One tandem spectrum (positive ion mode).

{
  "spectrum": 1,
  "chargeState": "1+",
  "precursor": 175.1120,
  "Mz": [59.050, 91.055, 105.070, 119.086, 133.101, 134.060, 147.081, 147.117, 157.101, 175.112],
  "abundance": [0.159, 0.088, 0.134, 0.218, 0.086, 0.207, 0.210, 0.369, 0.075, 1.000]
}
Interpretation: Composition C12H15O+; not identified further. Retention 248 s.
Peaks: 175.112 C12H15O+ (precursor); 157.101 C12H13+; 147.117 C11H15+; 147.081 C10H11O+; 133.101 C10H13+; 119.086 C9H11+; 105.070 C8H9+; 91.055 C7H7+; 59.050 C3H7O+

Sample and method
Organism listed for the study: Synechococcus and Environmental
Instrument: Q-Exactive HF
Preparation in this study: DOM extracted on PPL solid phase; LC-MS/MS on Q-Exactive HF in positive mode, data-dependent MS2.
Method: Q-Exactive HF, positive mode, MS2
Study: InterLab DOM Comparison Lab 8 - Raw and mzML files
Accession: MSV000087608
